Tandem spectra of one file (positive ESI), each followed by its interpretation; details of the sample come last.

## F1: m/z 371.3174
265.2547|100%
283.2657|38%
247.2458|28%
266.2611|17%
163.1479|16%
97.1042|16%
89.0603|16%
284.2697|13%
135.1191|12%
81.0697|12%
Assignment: Fragment formulas: 265.2547 C18H33O+, 163.1479 C12H19+, 81.0697 C6H9+. Ion C22H43O4+, likely [M+H]+ of C22H42O4; structure open. Likely class: Fatty Acyls. Estimated probability 0.94. Retention 7.7 min.
Chance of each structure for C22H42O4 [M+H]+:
  12-butanoyloxyoctadecanoic acid, CCCCCCC(CCCCCCCCCCC(=O)O)OC(=O)CCC: 8%
  9-butanoyloxyoctadecanoic acid, CCCCCCCCCC(CCCCCCCC(=O)O)OC(=O)CCC: 6%
  something else: 86%

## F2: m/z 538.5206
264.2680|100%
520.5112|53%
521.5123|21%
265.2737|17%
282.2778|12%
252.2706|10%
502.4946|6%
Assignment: Fragment formulas: 520.5112 C34H66NO2+, 282.2778 C18H36NO+, 264.2680 C18H34N+, 252.2706 C17H34N+. [M+H]+ of Cer 18:1;O2/16:0, C34H67NO3 (rule-based lipid annotation). Retention 9.7 min.

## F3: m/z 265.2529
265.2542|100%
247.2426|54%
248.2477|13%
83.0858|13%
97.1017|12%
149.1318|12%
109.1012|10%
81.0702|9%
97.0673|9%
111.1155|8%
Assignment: Main product ions: 247.2426 C18H31+, 83.0858 C6H11+. The ion is C18H33O+. Estimated probability 1.00. Retention 6.3 min.

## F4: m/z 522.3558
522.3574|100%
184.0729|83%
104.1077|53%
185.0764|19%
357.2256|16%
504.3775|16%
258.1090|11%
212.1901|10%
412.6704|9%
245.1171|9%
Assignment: Fragments: 258.1090 C8H21NO6P+, 245.1171 C15H17O3+, 184.0729 C5H15NO4P+, 104.1077 C5H14NO+. LPC 18:1, C26H52NO7P, [M+H]+; lysophosphatidylcholine by its class-specific fragments. Retention 6.4 min.

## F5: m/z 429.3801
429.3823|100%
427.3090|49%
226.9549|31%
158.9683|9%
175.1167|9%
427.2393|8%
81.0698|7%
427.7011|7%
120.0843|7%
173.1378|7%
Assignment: No confident match or formula. Retention 8.4 min.

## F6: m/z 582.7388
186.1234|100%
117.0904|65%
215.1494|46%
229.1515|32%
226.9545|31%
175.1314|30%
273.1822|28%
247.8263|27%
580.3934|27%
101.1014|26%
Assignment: Unknown. Retention 8.8 min.

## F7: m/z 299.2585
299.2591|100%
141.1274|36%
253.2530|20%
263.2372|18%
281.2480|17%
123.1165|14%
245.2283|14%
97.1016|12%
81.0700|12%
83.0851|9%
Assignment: Main product ions: 281.2480 C18H33O2+, 263.2372 C18H31O+, 245.2283 C18H29+, 141.1274 C9H17O+, 123.1165 C9H15+, 97.1016 C7H13+. Level 3: related to FA 18:2, with +H2O (+18.0106 Da). That gives C18H35O3+. The scaffold is a hypothesis. Retention 6.5 min.

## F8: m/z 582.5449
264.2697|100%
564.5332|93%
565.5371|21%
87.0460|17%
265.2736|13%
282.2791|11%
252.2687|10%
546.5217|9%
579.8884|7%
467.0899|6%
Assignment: Fragment formulas: 564.5332 C36H70NO3+, 546.5217 C36H68NO2+, 282.2791 C18H36NO+, 264.2697 C18H34N+, 252.2687 C17H34N+. Ion C36H72NO4+, likely [M+H]+ of C36H71NO4; structure open. Likely class: Sphingolipids. Estimated probability 0.93. Retention 8.7 min.

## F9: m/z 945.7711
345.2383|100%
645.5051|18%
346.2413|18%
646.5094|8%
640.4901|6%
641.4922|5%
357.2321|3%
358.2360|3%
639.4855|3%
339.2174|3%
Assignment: Not annotated. Retention 6.4 min.

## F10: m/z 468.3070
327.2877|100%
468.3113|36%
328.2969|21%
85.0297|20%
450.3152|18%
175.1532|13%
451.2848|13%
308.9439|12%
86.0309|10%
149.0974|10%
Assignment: LPE 17:0, C22H46NO7P, [M+H]+; lysophosphatidylethanolamine by its class-specific fragments. The spectrum gives chain length, not branching or attachment site. Retention 6.3 min.

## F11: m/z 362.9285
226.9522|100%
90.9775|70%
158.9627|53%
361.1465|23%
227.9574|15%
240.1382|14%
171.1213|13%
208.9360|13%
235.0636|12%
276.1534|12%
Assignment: Not annotated. Retention 10.1 min.

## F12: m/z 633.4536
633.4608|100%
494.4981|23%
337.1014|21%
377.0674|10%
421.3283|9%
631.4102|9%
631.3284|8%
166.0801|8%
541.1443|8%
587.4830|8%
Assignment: No annotation. Retention 7.0 min.

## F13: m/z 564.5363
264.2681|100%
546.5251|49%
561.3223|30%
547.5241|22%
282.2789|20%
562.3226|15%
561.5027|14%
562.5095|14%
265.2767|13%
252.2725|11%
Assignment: Fragment formulas: 546.5251 C36H68NO2+, 264.2681 C18H34N+. ceramide; Cer 18:1;O2/18:1; C36H69NO3; [M+H]+. Double-bond positions are not determined. Retention 9.8 min.

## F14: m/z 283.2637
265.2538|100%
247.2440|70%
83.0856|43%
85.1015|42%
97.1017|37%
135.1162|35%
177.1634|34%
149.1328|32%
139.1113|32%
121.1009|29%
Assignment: Fragments: 265.2538 C18H33O+, 247.2440 C18H31+, 135.1162 C10H15+, 97.1017 C7H13+, 85.1015 C6H13+, 83.0856 C6H11+. The ion is C18H35O2+. Possibly formed in the source. Estimated probability 1.00. Retention 6.3 min.

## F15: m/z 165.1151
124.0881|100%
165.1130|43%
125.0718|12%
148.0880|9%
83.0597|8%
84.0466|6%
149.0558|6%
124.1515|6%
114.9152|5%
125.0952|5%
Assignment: The ion is C8H13N4+. Estimated probability 1.00. Retention 9.6 min.

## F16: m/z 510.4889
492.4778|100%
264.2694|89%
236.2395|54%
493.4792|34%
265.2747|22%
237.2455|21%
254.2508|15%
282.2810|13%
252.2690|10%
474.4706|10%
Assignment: Main product ions: 492.4778 C32H62NO2+, 282.2810 C18H36NO+, 264.2694 C18H34N+. ceramide; Cer 32:1;O2; C32H63NO3; [M+H]+. Only the total of carbons and double bonds is known. Retention 9.2 min.

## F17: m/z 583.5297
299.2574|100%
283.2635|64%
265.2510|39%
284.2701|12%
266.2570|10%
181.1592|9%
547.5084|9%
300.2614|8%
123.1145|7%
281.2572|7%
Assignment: Assigned ions: 547.5084 C36H67O3+, 299.2574 C18H35O3+, 283.2635 C18H35O2+, 265.2510 C18H33O+, 181.1592 C12H21O+. Ion C36H71O5+, likely [M+H]+ of C36H70O5; structure open. Estimated probability 0.93. Retention 9.4 min.
Chance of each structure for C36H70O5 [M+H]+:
  12-(12-hydroxyoctadecanoyloxy)octadecanoic acid, CCCCCCC(O)CCCCCCCCCCC(=O)OC(CCCCCC)CCCCCCCCCCC(=O)O: 7%
  12-(7-hydroxyoctadecanoyloxy)octadecanoic acid, CCCCCCCCCCCC(O)CCCCCC(=O)OC(CCCCCC)CCCCCCCCCCC(=O)O: 5%
  18-(18-hydroxyoctadecanoyloxy)octadecanoic acid, O=C(O)CCCCCCCCCCCCCCCCCOC(=O)CCCCCCCCCCCCCCCCCO: 3%
  something else: 85%

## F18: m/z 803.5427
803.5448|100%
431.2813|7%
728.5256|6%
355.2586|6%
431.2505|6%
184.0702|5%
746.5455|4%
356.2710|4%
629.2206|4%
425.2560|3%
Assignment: Not annotated. Retention 6.9 min.

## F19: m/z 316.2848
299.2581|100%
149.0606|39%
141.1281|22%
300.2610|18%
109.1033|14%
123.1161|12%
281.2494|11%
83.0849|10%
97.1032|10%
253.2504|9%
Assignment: Fragment formulas: 299.2581 C18H35O3+, 141.1281 C9H17O+, 123.1161 C9H15+. Ion C18H38NO3+, likely [M+NH4]+ of C18H34O3; structure open. Estimated probability 0.98. Retention 6.5 min.

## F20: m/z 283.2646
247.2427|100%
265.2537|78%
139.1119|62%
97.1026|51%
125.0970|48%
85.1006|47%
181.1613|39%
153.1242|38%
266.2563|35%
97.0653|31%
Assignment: Fragments: 265.2537 C18H33O+, 247.2427 C18H31+, 139.1119 C9H15O+, 125.0970 C8H13O+, 97.0653 C6H9O+, 85.1006 C6H13+. The ion is C18H35O2+. Estimated probability 1.00. Retention 7.6 min.

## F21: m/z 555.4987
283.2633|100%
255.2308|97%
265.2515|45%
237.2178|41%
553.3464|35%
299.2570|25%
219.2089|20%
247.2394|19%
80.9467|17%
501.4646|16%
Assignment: Peaks explained: 299.2570 C18H35O3+, 283.2633 C18H35O2+, 265.2515 C18H33O+, 255.2308 C16H31O2+. The ion is C34H67O5+. Estimated probability 0.97. Retention 9.0 min.
Chance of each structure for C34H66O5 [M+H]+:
  11-(11-hydroxyhexadecanoyloxy)octadecanoic acid, CCCCCCCC(CCCCCCCCCC(=O)O)OC(=O)CCCCCCCCCC(O)CCCCC: 19%
  something else: 81%

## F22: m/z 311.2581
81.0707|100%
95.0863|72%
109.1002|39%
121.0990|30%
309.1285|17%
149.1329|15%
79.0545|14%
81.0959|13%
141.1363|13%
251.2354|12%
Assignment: Peaks explained: 149.1329 C11H17+, 109.1002 C8H13+, 95.0863 C7H11+, 81.0707 C6H9+. The ion is C19H35O3+. Estimated probability 1.00. Retention 6.1 min.

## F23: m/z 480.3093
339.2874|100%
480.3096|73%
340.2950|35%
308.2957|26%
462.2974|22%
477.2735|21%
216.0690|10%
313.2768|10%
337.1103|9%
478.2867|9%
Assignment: Peaks explained: 339.2874 C21H39O3+, 308.2957 C20H38NO+. Lipid: LPE 18:1 (C23H46NO7P, [M+H]+). Retention 6.1 min.

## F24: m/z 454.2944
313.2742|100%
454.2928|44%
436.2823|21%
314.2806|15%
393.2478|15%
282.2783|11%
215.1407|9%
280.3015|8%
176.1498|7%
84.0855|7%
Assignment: Assigned ions: 436.2823 C21H43NO6P+, 313.2742 C19H37O3+, 282.2783 C18H36NO+. Fragments are those of a lysophosphatidylethanolamine. Mass fits LPE 16:0, C21H44NO7P, as [M+H]+. Branching and the place of the chain on the backbone are not determined. Retention 6.7 min.

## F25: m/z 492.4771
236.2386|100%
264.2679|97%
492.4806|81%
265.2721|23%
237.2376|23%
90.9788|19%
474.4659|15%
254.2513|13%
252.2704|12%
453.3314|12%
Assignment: Fragments: 474.4659 C32H60NO+, 264.2679 C18H34N+, 252.2704 C17H34N+, 236.2386 C16H30N+. Ion formula probably C32H62NO2+. Likely class: Sphingolipids. Estimated probability 0.77. Retention 9.2 min.

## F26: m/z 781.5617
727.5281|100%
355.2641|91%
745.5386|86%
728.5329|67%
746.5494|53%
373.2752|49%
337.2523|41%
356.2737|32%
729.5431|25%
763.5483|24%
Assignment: Assigned ions: 745.5386 C48H73O6+, 727.5281 C48H71O5+, 373.2752 C24H37O3+, 355.2641 C24H35O2+. The ion is C48H77O8+. Estimated probability 0.98. Retention 6.9 min.

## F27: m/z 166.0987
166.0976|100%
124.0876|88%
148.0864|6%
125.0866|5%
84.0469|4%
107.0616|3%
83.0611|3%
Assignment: Fragments: 148.0864 C8H10N3+, 124.0876 C6H10N3+. Ion C8H12N3O+, likely [M+H]+ of C8H11N3O; structure open. Likely class: Organonitrogen compounds. Estimated probability 0.98. Retention 10.0 min.
Chance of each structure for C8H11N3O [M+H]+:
  N-(4,6-dimethylpyrimidin-2-yl)acetamide, CC(=O)Nc1nc(C)cc(C)n1: 5%
  N-(2,5-dimethylpyrimidin-4-yl)acetamide, CC(=O)Nc1nc(C)ncc1C (in silico): 5%
  something else: 90%

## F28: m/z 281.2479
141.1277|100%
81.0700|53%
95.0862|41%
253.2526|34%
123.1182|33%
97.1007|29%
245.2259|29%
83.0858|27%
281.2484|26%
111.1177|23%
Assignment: Main product ions: 141.1277 C9H17O+, 81.0700 C6H9+. The ion is C18H33O2+. Estimated probability 1.00. Retention 6.5 min.

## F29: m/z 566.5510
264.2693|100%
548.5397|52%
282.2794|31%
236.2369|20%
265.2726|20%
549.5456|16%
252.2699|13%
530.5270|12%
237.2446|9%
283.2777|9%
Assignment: Fragments: 548.5397 C36H70NO2+, 282.2794 C18H36NO+, 264.2693 C18H34N+. [M+H]+ of Cer 18:1;O2/18:0, C36H71NO3 (rule-based lipid annotation). Double-bond positions are not determined. Retention 10.4 min.

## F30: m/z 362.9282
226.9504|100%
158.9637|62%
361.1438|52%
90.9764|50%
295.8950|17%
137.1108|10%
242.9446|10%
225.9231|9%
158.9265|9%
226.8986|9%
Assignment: No annotation. Retention 9.9 min.

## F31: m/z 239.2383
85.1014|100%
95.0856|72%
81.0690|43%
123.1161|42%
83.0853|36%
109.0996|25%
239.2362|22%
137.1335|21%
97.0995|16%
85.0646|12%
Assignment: The ion is C16H31O+. Likely class: Fatty Acyls. Estimated probability 1.00. Retention 7.5 min.

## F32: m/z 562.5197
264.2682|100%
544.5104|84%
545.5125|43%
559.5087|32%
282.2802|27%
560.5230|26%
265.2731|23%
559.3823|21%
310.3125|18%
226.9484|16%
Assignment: Lipid: Cer 18:1;O2/18:2 (C36H67NO3, [M+H]+). Double-bond positions are not determined. Retention 9.4 min.

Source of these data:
Organism or sample type: Homo sapiens
MS platform: impact
This injection: extract: ethanol-water (9:1); time: day 6; clinical group: healthy; method: C18 reverse phase, ESI positive, Maxis Impact HD; material: feces
Title: Malawi Legume Study
